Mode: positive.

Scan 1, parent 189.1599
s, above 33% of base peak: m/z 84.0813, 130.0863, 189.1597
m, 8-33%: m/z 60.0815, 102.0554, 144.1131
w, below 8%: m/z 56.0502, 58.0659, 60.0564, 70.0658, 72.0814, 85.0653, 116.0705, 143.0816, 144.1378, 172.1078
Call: [M+H]+, C9H20N2O2, C[N+](C)(C)CCCCC(N)C(=O)[O-], Nepsilon,nepsilon,nepsilon-trimethyllysine [level 2]. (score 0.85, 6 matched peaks). Elutes at 49 s.
Peaks: 189.1597 = C9H21N2O2+ (precursor); 144.1378 = C8H18NO+ (loss of CH3NO); 130.0863 = C6H12NO2+ (loss of C3H9N); 84.0813 = C5H10N+ (loss of C4H11NO2); 60.0815 = C3H10N+ protonated trimethylamine; 56.0502 = C3H6N+ (loss of C6H15NO2)

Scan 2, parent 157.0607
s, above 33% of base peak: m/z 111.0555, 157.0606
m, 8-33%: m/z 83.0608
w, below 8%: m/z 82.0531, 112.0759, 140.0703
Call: The ion is C6H9N2O3+. Elutes at 57 s.
Peaks: 157.0606 = C6H9N2O3+ (precursor); 111.0555 = C5H7N2O+ (loss of CH2O2); 83.0608 = C4H7N2+ (loss of C2H2O3)

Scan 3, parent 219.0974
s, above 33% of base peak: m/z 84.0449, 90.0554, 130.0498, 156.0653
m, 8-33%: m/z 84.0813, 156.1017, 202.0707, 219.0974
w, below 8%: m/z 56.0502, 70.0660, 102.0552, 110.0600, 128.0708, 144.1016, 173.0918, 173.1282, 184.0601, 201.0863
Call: Ion C8H15N2O5+, likely [M+H]+ of C8H14N2O5; structure open. Elutes at 76 s.
Peaks: 219.0974 = C8H15N2O5+ (precursor); 202.0707 = C8H12NO5+ (loss of NH3); 156.0653 = C7H10NO3+ (loss of CH5NO2); 144.1016 = C7H14NO2+ (loss of CHNO3); 130.0498 = C5H8NO3+ (loss of C3H7NO2); 128.0708 = C6H10NO2+ (loss of C2H5NO3); 90.0554 = C3H8NO2+ (loss of C5H7NO3); 84.0813 = C5H10N+ (loss of C3H5NO5); 84.0449 = C4H6NO+ (loss of C4H9NO4); 70.0660 = C4H8N+ (loss of C4H7NO5)
Chance of each structure for C8H14N2O5 [M+H]+: CC(NC(=O)CCC(N)C(=O)O)C(=O)O, p=0.35; not listed, p=0.65

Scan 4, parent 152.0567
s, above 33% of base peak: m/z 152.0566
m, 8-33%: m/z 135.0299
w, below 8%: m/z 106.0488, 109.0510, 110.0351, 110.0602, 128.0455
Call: The ion is C5H6N5O+. Class: Imidazopyrimidines. Elutes at 86 s.
Peaks: 152.0566 = C5H6N5O+ (precursor); 135.0299 = C5H3N4O+ (loss of NH3); 110.0351 = C4H4N3O+ (loss of CH2N2); 109.0510 = C4H5N4+ (loss of HNCO)

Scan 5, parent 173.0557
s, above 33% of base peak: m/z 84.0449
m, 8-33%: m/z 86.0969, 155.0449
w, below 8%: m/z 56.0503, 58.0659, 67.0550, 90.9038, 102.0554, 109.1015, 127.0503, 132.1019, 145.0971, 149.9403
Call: Ion C6H9N2O4+, likely [M+H]+ of C6H8N2O4; structure open. Elutes at 93 s.
Peaks: 155.0449 = C6H7N2O3+ (loss of H2O); 84.0449 = C4H6NO+ (loss of C2H3NO3)
Chance of each structure for C6H8N2O4 [M+H]+: hydantoin-5-propionic acid, O=C(O)CCC1NC(=O)NC1=O, p=0.48; 3-(4,5-dioxoimidazolidin-2-yl)propanoic acid, O=C(O)CCC1NC(=O)C(=O)N1, p=0.04; not listed, p=0.48

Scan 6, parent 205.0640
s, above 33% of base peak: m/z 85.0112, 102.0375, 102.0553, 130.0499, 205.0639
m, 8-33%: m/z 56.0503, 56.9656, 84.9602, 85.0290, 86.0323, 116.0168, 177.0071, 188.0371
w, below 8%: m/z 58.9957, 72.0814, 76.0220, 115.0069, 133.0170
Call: The ion is C7H13N2O3S+. Class: Carboxylic acids and derivatives. Elutes at 94 s.
Peaks: 205.0639 = C7H13N2O3S+ (precursor); 188.0371 = C7H10NO3S+ (loss of NH3); 130.0499 = C5H8NO3+ (loss of C2H5NS); 116.0168 = C4H6NOS+ (loss of C3H7NO2); 102.0553 = C4H8NO2+ (loss of C3H5NOS); 102.0375 = C4H8NS+ (loss of C3H5NO3); 85.0290 = C4H5O2+ (loss of C3H8N2OS); 85.0112 = C4H5S+ (loss of C3H8N2O3); 76.0220 = C2H6NS+ (loss of C5H7NO3); 72.0814 = C4H10N+ (loss of C3H3NO3S); 58.9957 = C2H3S+ (loss of C5H10N2O3); 56.0503 = C3H6N+ (loss of C4H7NO3S)
Chance of each structure for C7H12N2O3S [M+H]+: 2-[(2-methyl-1,3-thiazolidine-4-carbonyl)amino]acetic acid, CC1NC(C(=O)NCC(=O)O)CS1, p=0.18; C=CSCC(N)C(=O)NCC(=O)O (in silico), p=0.08; not listed, p=0.74

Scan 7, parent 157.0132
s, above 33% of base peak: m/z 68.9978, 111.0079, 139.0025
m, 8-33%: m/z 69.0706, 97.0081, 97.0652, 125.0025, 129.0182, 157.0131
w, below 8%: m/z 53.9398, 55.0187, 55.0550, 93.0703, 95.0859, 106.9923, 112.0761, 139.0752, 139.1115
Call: The ion is C6H5O5+. Possibly formed in the source. Elutes at 102 s.
Peaks: 157.0131 = C6H5O5+ (precursor); 129.0182 = C5H5O4+ (loss of CO); 111.0079 = C5H3O3+ (loss of CH2O2); 68.9978 = C3HO2+ (loss of C3H4O3)

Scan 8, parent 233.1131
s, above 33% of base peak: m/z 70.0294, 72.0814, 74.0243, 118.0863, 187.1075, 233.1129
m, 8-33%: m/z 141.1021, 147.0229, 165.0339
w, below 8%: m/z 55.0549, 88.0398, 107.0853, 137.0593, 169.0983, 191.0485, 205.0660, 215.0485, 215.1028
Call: Ion C9H17N2O5+, likely [M+H]+ of C9H16N2O5; structure open. Elutes at 149 s.
Peaks: 233.1129 = C9H17N2O5+ (precursor); 215.1028 = C9H15N2O4+ (loss of H2O); 187.1075 = C8H15N2O3+ (loss of CH2O2); 141.1021 = C7H13N2O+ (loss of C2H4O4); 118.0863 = C5H12NO2+ (loss of C4H5NO3); 88.0398 = C3H6NO2+ (loss of C6H11NO3); 74.0243 = C2H4NO2+ (loss of C7H13NO3); 72.0814 = C4H10N+ (loss of C5H7NO5); 70.0294 = C3H4NO+ (loss of C6H13NO4); 55.0549 = C4H7+ (loss of C5H10N2O5)
Chance of each structure for C9H16N2O5 [M+H]+: CC(C)C(NC(=O)CC(N)C(=O)O)C(=O)O, p=0.46; Aspartyl-Valine, CC(C)C(NC(=O)C(N)CC(=O)O)C(=O)O, p=0.17; not listed, p=0.37

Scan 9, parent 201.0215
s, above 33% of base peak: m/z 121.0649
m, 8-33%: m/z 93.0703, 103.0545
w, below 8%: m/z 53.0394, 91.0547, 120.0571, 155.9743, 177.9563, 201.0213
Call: The ion is C8H9O4S+. Elutes at 151 s.
Peaks: 201.0213 = C8H9O4S+ (precursor); 121.0649 = C8H9O+ (loss of SO3); 103.0545 = C8H7+ (loss of H2O4S); 93.0703 = C7H9+ (loss of CO4S); 91.0547 = C7H7+ (loss of CH2O4S)

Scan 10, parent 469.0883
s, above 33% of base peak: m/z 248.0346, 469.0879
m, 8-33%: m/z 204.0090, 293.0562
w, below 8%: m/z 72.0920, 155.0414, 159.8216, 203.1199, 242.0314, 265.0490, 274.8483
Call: Ion C17H22N2NaO10S+, likely [M+Na]+ of C17H22N2O10S; structure open. Class: Carboxylic acids and derivatives. Another ion of the same compound would help confirm this. Elutes at 214 s.
Peaks: 469.0879 = C17H22N2NaO10S+ (precursor); 293.0562 = C16H9N2O4+ (loss of CH13NaO6S)

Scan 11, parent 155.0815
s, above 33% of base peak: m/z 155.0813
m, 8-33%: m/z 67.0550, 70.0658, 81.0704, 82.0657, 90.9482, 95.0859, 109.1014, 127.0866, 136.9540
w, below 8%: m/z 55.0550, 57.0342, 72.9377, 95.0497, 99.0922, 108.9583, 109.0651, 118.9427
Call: The ion is C7H11N2O2+. Elutes at 218 s.
Peaks: 155.0813 = C7H11N2O2+ (precursor); 127.0866 = C6H11N2O+ (loss of CO); 99.0922 = C5H11N2+ (loss of C2O2); 95.0497 = C6H7O+ (loss of CH4N2O); 82.0657 = C5H8N+ (loss of C2H3NO2); 81.0704 = C6H9+ (loss of CH2N2O2); 70.0658 = C4H8N+ (loss of C3H3NO2); 67.0550 = C5H7+ (loss of C2H4N2O2); 57.0342 = C3H5O+ (loss of C4H6N2O); 55.0550 = C4H7+ (loss of C3H4N2O2)

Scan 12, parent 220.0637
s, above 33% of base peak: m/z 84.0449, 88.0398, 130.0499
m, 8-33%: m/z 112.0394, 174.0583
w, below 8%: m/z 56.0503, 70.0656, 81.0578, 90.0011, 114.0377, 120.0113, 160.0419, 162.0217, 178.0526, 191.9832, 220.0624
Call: Ion C8H14NO4S+, likely [M+H]+ of C8H13NO4S; structure open. Elutes at 222 s.
Peaks: 220.0624 = C8H14NO4S+ (precursor); 174.0583 = C7H12NO2S+ (loss of CH2O2); 130.0499 = C5H8NO3+ (loss of C3H6OS); 112.0394 = C5H6NO2+ (loss of C3H8O2S); 88.0398 = C3H6NO2+ (loss of C5H8O2S); 84.0449 = C4H6NO+ (loss of C4H8O3S); 56.0503 = C3H6N+ (loss of C5H8O4S)
Chance of each structure for C8H13NO4S [M+H]+: N-acetylalliin, C=CCS(=O)CC(NC(C)=O)C(=O)O, p=0.13; not listed, p=0.87

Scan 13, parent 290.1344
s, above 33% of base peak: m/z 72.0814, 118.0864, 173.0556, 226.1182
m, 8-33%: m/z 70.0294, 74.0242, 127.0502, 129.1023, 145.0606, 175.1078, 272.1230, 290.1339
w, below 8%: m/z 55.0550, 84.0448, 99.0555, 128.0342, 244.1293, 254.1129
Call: Ion C11H20N3O6+, likely [M+H]+ of C11H19N3O6; structure open. Elutes at 245 s.
Peaks: 290.1339 = C11H20N3O6+ (precursor); 244.1293 = C10H18N3O4+ (loss of CH2O2); 226.1182 = C10H16N3O3+ (loss of CH2O2 + H2O); 175.1078 = C7H15N2O3+ (loss of C4H5NO3); 173.0556 = C6H9N2O4+ (loss of C5H11NO2); 145.0606 = C5H9N2O3+ (loss of C6H11NO3); 129.1023 = C6H13N2O+ (loss of C5H7NO5); 128.0342 = C5H6NO3+ (loss of C6H14N2O3); 127.0502 = C5H7N2O2+ (loss of C6H13NO4); 118.0864 = C5H12NO2+ (loss of C6H8N2O4); 99.0555 = C4H7N2O+ (loss of C7H13NO5); 84.0448 = C4H6NO+; 74.0242 = C2H4NO2+; 72.0814 = C4H10N+; 70.0294 = C3H4NO+; 55.0550 = C4H7+
Chance of each structure for C11H19N3O6 [M+H]+: Asp-Gly-Val, CC(C)C(NC(=O)CNC(=O)C(N)CC(=O)O)C(=O)O, p=0.14; CC(C)C(NC(=O)CNC(=O)CC(N)C(=O)O)C(=O)O (in silico), p=0.04; not listed, p=0.82

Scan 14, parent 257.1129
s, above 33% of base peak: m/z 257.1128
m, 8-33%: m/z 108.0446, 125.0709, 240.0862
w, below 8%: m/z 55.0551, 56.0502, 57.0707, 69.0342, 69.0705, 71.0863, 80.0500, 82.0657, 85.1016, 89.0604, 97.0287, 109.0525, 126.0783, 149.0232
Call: Ion C11H17N2O5+, likely [M+H]+ of C11H16N2O5; structure open. Elutes at 252 s.
Peaks: 257.1128 = C11H17N2O5+ (precursor); 240.0862 = C11H14NO5+ (loss of NH3); 149.0232 = C8H5O3+ (loss of C3H12N2O2); 125.0709 = C6H9N2O+ (loss of C5H8O4); 108.0446 = C6H6NO+ (loss of C5H11NO4); 97.0287 = C5H5O2+ (loss of C6H12N2O3); 89.0604 = C4H9O2+ (loss of C7H8N2O3); 85.1016 = C6H13+ (loss of C5H4N2O5); 82.0657 = C5H8N+ (loss of C6H9NO5); 80.0500 = C5H6N+ (loss of C6H11NO5); 71.0863 = C5H11+ (loss of C6H6N2O5); 69.0705 = C5H9+ (loss of C6H8N2O5); 69.0342 = C4H5O+ (loss of C7H12N2O4); 57.0707 = C4H9+; 56.0502 = C3H6N+; 55.0551 = C4H7+
Chance of each structure for C11H16N2O5 [M+H]+: 1-(beta-Ribofuranosyl)-1,4-dihydronicotinamide, NC(=O)C1=CN(C2OC(CO)C(O)C2O)C=CC1, p=0.49; O=C(NC1OC(CO)C(O)C1O)C1=CN=CCC1, p=0.04; NC(=O)C1=CN(C2(O)COC(CO)C2O)C=CC1, p=0.03; not listed, p=0.44

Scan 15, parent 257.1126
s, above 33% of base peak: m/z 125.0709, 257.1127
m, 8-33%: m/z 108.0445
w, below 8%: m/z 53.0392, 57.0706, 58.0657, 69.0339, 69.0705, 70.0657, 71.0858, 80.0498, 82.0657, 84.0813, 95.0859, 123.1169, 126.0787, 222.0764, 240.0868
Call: Ion C11H17N2O5+, likely [M+H]+ of C11H16N2O5; structure open. Elutes at 275 s.
Peaks: 257.1127 = C11H17N2O5+ (precursor); 240.0868 = C11H14NO5+ (loss of NH3); 125.0709 = C6H9N2O+ (loss of C5H8O4); 108.0445 = C6H6NO+ (loss of C5H11NO4); 82.0657 = C5H8N+ (loss of C6H9NO5); 57.0706 = C4H9+
Chance of each structure for C11H16N2O5 [M+H]+: 1-(beta-Ribofuranosyl)-1,4-dihydronicotinamide, NC(=O)C1=CN(C2OC(CO)C(O)C2O)C=CC1, p=0.37; O=C(NC1OC(CO)C(O)C1O)C1C=NC=CC1, p=0.07; NC(=O)C1=CN(C2(O)COC(CO)C2O)C=CC1, p=0.04; NC(=O)C1(C2OC(CO)C(O)C2O)C=CC=NC1, p=0.03; not listed, p=0.49

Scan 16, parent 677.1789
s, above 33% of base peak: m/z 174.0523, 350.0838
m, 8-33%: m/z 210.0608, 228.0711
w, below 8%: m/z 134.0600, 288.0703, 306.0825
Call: The ion is C28H34N2NaO16+. Class: Organooxygen compounds. Elutes at 276 s.
Peaks: 306.0825 = C11H16NO9+; 288.0703 = C9H15NNaO8+; 228.0711 = C6H14NO8+; 210.0608 = C6H12NO7+; 174.0523 = C8H9NNaO2+; 134.0600 = C8H8NO+

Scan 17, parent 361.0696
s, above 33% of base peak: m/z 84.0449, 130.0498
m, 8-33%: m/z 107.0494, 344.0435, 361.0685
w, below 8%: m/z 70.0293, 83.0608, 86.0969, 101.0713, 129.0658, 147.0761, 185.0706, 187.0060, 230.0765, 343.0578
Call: Ion C13H17N2O8S+, likely [M+H]+ of C13H16N2O8S; structure open. Class: Carboxylic acids and derivatives. Elutes at 284 s.
Peaks: 361.0685 = C13H17N2O8S+ (precursor); 344.0435 = C13H14NO8S+ (loss of NH3); 147.0761 = C5H11N2O3+; 130.0498 = C5H8NO3+; 129.0658 = C5H9N2O2+; 107.0494 = C7H7O+; 86.0969 = C5H12N+; 84.0449 = C4H6NO+; 83.0608 = C4H7N2+
Chance of each structure for C13H16N2O8S [M+H]+: NC(=O)CCC(NC(=O)Cc1ccc(OS(=O)(=O)O)cc1)C(=O)O (in silico), p=0.21; not listed, p=0.79

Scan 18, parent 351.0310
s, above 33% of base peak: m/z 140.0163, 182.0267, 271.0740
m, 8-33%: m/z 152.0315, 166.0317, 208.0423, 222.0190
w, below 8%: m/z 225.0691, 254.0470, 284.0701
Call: Ion C11H15N2O7S2+, likely [M+H]+ of C11H14N2O7S2; structure open. Class: Carboxylic acids and derivatives. Elutes at 284 s.
Peaks: 225.0691 = C10H13N2O2S+ (loss of CH2O5S); 208.0423 = C10H10NO2S+ (loss of CH5NO5S); 182.0267 = C8H8NO2S+ (loss of C3H7NO5S); 166.0317 = C8H8NOS+ (loss of C3H7NO6S); 140.0163 = C6H6NOS+
Chance of each structure for C11H14N2O7S2 [M+H]+: CC(=O)Nc1ccc(OS(=O)(=O)O)c(SCC(N)C(=O)O)c1 (in silico), p=0.20; not listed, p=0.80

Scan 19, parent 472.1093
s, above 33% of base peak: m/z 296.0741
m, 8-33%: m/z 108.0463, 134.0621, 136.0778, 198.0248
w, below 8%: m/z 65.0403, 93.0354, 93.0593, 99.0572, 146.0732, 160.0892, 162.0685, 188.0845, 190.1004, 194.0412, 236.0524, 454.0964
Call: The ion is best explained as C19H16F2N9O2S+. Elutes at 318 s.
Peaks: 198.0248 = C6H5FN5S+; 134.0621 = C5H9FNO2+; 108.0463 = C3H7FNO2+; 93.0354 = C3H6FO2+; 65.0403 = C2H6FO+

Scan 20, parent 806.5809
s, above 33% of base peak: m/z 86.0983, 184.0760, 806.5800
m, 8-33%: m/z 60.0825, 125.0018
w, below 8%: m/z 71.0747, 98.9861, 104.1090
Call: The ion is C45H86KNO6P+. Another ion of the same compound would help confirm this. Elutes at 519 s.
Peaks: 806.5800 = C45H86KNO6P+ (precursor); 184.0760 = C12H10NO+

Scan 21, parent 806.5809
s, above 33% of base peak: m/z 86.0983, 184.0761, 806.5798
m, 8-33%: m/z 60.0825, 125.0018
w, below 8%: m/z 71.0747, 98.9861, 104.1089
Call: The ion is C45H86KNO6P+. Another ion of the same compound would help confirm this. Elutes at 566 s.
Peaks: 806.5798 = C45H86KNO6P+ (precursor); 184.0761 = C12H10NO+

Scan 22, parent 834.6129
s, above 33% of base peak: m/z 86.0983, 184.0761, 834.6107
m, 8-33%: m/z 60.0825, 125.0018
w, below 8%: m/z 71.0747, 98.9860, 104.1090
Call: The ion is C47H90KNO6P+. Another ion of the same compound would help confirm this. Elutes at 666 s.
Peaks: 834.6107 = C47H90KNO6P+ (precursor); 184.0761 = C12H10NO+

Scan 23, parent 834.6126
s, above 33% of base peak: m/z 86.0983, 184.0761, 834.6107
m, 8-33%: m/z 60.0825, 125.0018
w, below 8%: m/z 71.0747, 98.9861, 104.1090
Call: The ion is C47H90KNO6P+. Another ion of the same compound would help confirm this. Elutes at 742 s.
Peaks: 834.6107 = C47H90KNO6P+ (precursor); 184.0761 = C12H10NO+

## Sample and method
Source: Homo sapiens
Study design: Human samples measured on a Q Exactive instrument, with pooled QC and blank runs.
Sample: method: Q Exactive
Data set: data grenoble-08-06-2020-blabla
